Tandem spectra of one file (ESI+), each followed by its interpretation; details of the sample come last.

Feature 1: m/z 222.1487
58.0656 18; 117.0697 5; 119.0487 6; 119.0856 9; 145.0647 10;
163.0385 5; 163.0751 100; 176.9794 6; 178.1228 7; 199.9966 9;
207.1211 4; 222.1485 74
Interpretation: Composition C13H20NO2+; not identified further. (p = 1.00). RT 113 s.
Peak formulas, by exact mass: 222.1485 precursor; 178.1228 C11H16NO+; 163.0751 C10H11O2+; 145.0647 C10H9O+; 119.0856 C9H11+; 119.0487 C8H7O+; 117.0697 C9H9+; 58.0656 C3H8N+

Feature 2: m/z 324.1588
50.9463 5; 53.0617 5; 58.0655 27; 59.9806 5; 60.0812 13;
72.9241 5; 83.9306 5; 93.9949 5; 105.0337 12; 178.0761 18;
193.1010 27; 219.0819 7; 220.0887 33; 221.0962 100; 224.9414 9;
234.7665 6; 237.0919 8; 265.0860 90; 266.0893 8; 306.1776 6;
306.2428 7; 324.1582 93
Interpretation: Composition C20H22NO3+; not identified further. (p = 1.00). RT 119 s.
Peak formulas, by exact mass: 324.1582 precursor; 265.0860 C17H13O3+; 237.0919 C16H13O2+; 221.0962 C16H13O+; 220.0887 C16H12O+•; 193.1010 C15H13+; 105.0337 C7H5O+; 60.0812 C3H10N+; 58.0655 C3H8N+

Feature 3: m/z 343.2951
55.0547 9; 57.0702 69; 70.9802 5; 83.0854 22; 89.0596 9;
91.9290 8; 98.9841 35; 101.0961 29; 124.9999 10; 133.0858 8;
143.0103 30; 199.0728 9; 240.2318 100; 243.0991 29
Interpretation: Composition C19H39N2O3+; not identified further. Class: Carboxylic acids and derivatives. (p = 1.00). RT 137 s.
Peak formulas, by exact mass: 240.2318 C15H30NO+; 101.0961 C6H13O+; 83.0854 C6H11+; 57.0702 C4H9+; 55.0547 C4H7+

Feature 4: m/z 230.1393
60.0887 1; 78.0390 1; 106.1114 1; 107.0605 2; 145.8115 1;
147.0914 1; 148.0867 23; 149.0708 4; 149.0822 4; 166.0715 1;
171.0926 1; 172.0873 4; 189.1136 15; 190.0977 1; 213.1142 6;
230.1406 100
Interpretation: Composition C12H16N5+; not identified further. Class: Diazines. (p = 1.00). RT 350 s.
Peak formulas, by exact mass: 230.1406 precursor; 213.1142 C12H13N4+; 189.1136 C10H13N4+; 172.0873 C10H10N3+; 171.0926 C11H11N2+; 149.0822 C7H9N4+; 148.0867 C8H10N3+; 107.0605 C6H7N2+

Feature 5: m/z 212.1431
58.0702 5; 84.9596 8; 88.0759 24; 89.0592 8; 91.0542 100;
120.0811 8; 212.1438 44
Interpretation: Composition C15H18N+; not identified further. (p = 1.00). RT 604 s.
Peak formulas, by exact mass: 212.1438 precursor; 120.0811 C8H10N+; 91.0542 C7H7+

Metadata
Mass spectrometer: Q Exactive
Run type: blank
Method: Kinetex 2.6 um C18
Data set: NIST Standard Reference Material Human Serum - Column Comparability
Keywords: GNPS, NIST, Serum, Chromatography
